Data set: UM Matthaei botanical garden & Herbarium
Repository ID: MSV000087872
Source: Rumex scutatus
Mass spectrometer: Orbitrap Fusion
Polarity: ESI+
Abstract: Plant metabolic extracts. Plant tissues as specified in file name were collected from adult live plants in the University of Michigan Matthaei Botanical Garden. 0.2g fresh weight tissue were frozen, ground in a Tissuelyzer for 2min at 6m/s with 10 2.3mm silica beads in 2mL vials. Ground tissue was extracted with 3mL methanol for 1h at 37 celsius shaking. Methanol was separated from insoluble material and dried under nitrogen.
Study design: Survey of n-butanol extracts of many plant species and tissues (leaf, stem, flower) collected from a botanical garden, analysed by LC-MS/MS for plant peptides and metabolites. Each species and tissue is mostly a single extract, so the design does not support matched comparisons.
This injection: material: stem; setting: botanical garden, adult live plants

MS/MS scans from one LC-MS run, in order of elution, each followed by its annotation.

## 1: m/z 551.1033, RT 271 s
strong (>30%): 85.0289 [C4H5O2+] 97.0287 [C5H5O2+] 127.0390 [C6H7O3+] 145.0494 [C6H9O4+] 231.0497 [C9H11O7+] 303.0496 [C15H11O7+]
medium (5-30%): 69.0341 [C4H5O+] 81.0340 [C5H5O+] 99.0444 [C5H7O2+] 105.0186 [C3H5O4+] 109.0287 [C6H5O2+] 159.0286 [C6H7O5+] 249.0601
Call: Formula C24H22O15, ion [M+H]+. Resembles Quercetin 3-O-malonylglucoside (O=C(O)CC(=O)OCC1OC(Oc2c(-c3ccc(O)c(O)c3)oc3cc(O)cc(O)c3c2=O)C(O)C(O)C1O) but not peak for peak; possibly an isomer.

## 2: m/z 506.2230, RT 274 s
strong (>30%): 85.0289 [C4H5O2+] 127.0390 [C6H7O3+] 145.0495 [C6H9O4+] 165.0909 [C10H13O2+]
medium (5-30%): 91.0394 [C3H7O3+] 97.0288 [C5H5O2+] 109.0287 [C6H5O2+] 137.0597 [C8H9O2+] 163.0600 [C6H11O5+]
weak (<5%): 69.0341 [C4H5O+] 99.0443 [C5H7O2+] 133.0648 [C9H9O+]
Call: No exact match. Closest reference: a known compound, C=CCc1ccc(OC2OC(COC3OC(CO)C(O)C(O)C3O)C(O)C(O)C2O)c(O)c1 ([M+NH4]+ 492.2076), shifted by +14.0157 (+CH2). Ion C22H36NO12+, neutral C22H32O12. Likely change: one more CH2 (methylated form or homolog).

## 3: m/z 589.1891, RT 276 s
strong (>30%): 215.0676 [C11H12NaO3+] 394.1234 [C17H23NaO9+•] 589.1887 [precursor]
medium (5-30%): 395.1313 [C17H24NaO9+]
weak (<5%): 185.0574 [C10H10NaO2+]
Call: Ion C27H34NaO13+, likely [M+Na]+ of C27H34O13; structure open. (p = 0.99).
Possible structures for C27H34O13 [M+Na]+ (probability): COc1cc(C(=O)C(CO)Oc2c(OC)cc(C=CCOC3OC(CO)C(O)C(O)C3O)cc2OC)ccc1O (in silico) 0.17; other 0.83

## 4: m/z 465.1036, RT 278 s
strong (>30%): 303.0497 [C15H11O7+]
medium (5-30%): 303.1201
weak (<5%): 85.0289 [C4H5O2+] 91.0394 [C3H7O3+]
Call: Putatively Hyperoside (C21H20O12, [M+H]+): O=c1c(OC2OC(CO)C(O)C(O)C2O)c(-c2ccc(O)c(O)c2)oc2cc(O)cc(O)c12 The isomer Isoquercitroside (O=c1c(OC2OC(C(O)CO)C(O)C2O)c(-c2ccc(O)c(O)c2)oc2cc(O)cc(O)c12) fits about as well.

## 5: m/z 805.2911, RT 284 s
strong (>30%): 167.0701 [C9H11O3+] 181.0494 [C9H9O4+] 357.1331 [C20H21O6+] 385.1276 [C21H21O7+] 417.1537 [C22H25O8+] 643.2381 [C33H39O13+]
medium (5-30%): 173.0598 [C11H9O2+] 205.0864 [C12H13O3+] 233.0806 [C13H13O4+] 234.0889 [C13H14O4+•] 235.0964 [C13H15O4+] 336.1212 387.1424 [C21H23O7+] 397.1287 [C22H21O7+] 403.1358 415.1381 [C22H23O8+] 670.5612 805.2933 [precursor]
Call: Ion formula C39H49O18+; adduct and structure open. Class: Lignan glycosides. (p = 0.94)

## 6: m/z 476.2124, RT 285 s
strong (>30%): 73.0290 [C3H5O2+] 85.0289 [C4H5O2+] 97.0288 [C5H5O2+] 115.0392 [C5H7O3+] 127.0391 [C6H7O3+] 133.0496 [C5H9O4+] 145.0495 [C6H9O4+] 165.0910
medium (5-30%): 57.0343 [C3H5O+] 61.0291 [C2H5O2+] 69.0342 [C4H5O+] 137.0597 163.0600 [C6H11O5+] 180.0867 [C6H14NO5+] 201.0908 [C13H13O2+] 223.0600 [C11H11O5+] 241.0703 [C11H13O6+] 259.0812 [C11H15O7+]
Call: Level 3: related to the [M+NH4]+ ion of Glucopyranoside, 2-phenylethyl 2-O-beta-D-xylopyranosyl-, OCC1OC(OCCc2ccccc2)C(OC2OCC(O)C(O)C2O)C(O)C1O, with +C2H2O (+42.0106 Da). That gives C21H30O11 ([M+NH4]+). The formula is firmer than the structure.

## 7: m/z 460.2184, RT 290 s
strong (>30%): 217.1222 [C14H17O2+] 245.1171 [C15H17O3+] 263.1273 [C15H19O4+]
medium (5-30%): 88.0761 95.0858 [C7H11+] 119.0857 [C9H11+] 125.0598 [C7H9O2+] 139.0756 [C8H11O2+] 171.1172 [C13H15+] 191.1061 [C12H15O2+] 199.1116 [C14H15O+] 227.1064 [C15H15O2+] 281.1378 [C15H21O5+]
weak (<5%): 131.0855 [C10H11+] 336.1293 [C13H22NO9+]
Call: Ion C21H34NO10+, likely [M+NH4]+ of C21H30O10; structure open. (p = 0.95)

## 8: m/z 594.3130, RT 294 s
strong (>30%): 161.1326 [C12H17+] 189.1638 [C14H21+] 235.1693 [C15H23O2+]
medium (5-30%): 85.0291 [C4H5O2+] 145.0496 [C6H9O4+] 154.8994 155.1489 217.1592 [C15H21O+] 271.0565 291.7025 336.0736 336.1113 336.1723 425.4628 493.2865
weak (<5%): 69.8998
Call: Ion C27H48NO13+, likely [M+NH4]+ of C27H44O13; structure open. (p = 0.96)

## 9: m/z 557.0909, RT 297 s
strong (>30%): 271.0424 [C9H12NaO8+] 308.0286 [C15H9NaO6+•] 557.0894 [precursor]
medium (5-30%): 127.0003 [C3H4NaO4+] 167.0311 [C6H8NaO4+] 185.0422 [C6H10NaO5+] 227.0526 [C8H12NaO6+] 309.0363 [C15H10NaO6+] 453.0792 [C21H18NaO10+] 471.0893 [C21H20NaO11+] 513.0996 [C23H22NaO12+]
Call: Ion C24H22NaO14+, likely [M+Na]+ of C24H22O14; structure open. (p = 0.96).
Possible structures for C24H22O14 [M+Na]+ (probability): UNII-Y21Y84KXUM, O=C(O)CC(=O)OCC1OC(Oc2c(-c3ccc(O)cc3)oc3cc(O)cc(O)c3c2=O)C(O)C(O)C1O 0.49; O=C(O)CC(=O)OC1C(O)C(CO)OC(Oc2c(-c3ccc(O)cc3)oc3cc(O)cc(O)c3c2=O)C1O 0.13; O=C(O)CC(=O)OC1C(CO)OC(Oc2c(-c3ccc(O)cc3)oc3cc(O)cc(O)c3c2=O)C(O)C1O 0.11; other 0.27

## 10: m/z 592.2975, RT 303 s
strong (>30%): 159.1169 [C12H15+] 187.1480 [C14H19+] 233.1535 [C15H21O2+]
medium (5-30%): 95.0859 [C7H11+] 119.0859 [C9H11+] 153.0913 [C9H13O2+] 189.1636 [C14H21+] 205.1588 [C14H21O+] 215.1424 [C15H19O+] 336.1174
weak (<5%): 139.0748 [C8H11O2+] 145.0496 [C6H9O4+]
Call: Ion C27H46NO13+, likely [M+NH4]+ of C27H42O13; structure open. Class: Prenol lipids. (p = 0.97)

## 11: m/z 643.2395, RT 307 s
strong (>30%): 167.0702 [C9H11O3+] 181.0493 [C9H9O4+] 191.0702 [C11H11O3+]
medium (5-30%): 82.9291 186.0265 217.0861 [C13H13O3+] 225.0758 [C11H13O5+] 233.0808 [C13H13O4+] 235.0953 263.0908 [C14H15O5+] 267.1004 336.0847 336.1285 357.1336 [C20H21O6+] 385.1282 [C21H21O7+] 417.1515
weak (<5%): 97.9996 372.4487
Call: Level 3: C33H38O13 | [M+H]+ | HDPP-syringaresinol or isomer | COc1cc(C(=O)C(CO)Oc2c(OC)cc(C3OCC4C(c5cc(OC)c(O)c(OC)c5)OCC34)cc2OC)cc(OC)c1O

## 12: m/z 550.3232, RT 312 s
strong (>30%): 203.1794 [C15H23+]
medium (5-30%): 73.0290 [C3H5O2+] 85.0288 [C4H5O2+] 95.0861 [C7H11+] 97.0290 [C5H5O2+] 109.1012 [C8H13+] 127.0389 [C6H7O3+] 133.1015 [C10H13+] 145.0496 [C6H9O4+] 147.1167 [C11H15+] 177.1639 [C13H21+] 221.1897 [C15H25O+] 224.9829 259.0813 [C11H15O7+] 295.1037 [C11H19O9+] 336.1404
weak (<5%): 163.0608 [C6H11O5+] 264.0281
Call: Ion C26H48NO11+, likely [M+NH4]+ of C26H44O11; structure open. (p = 0.93)
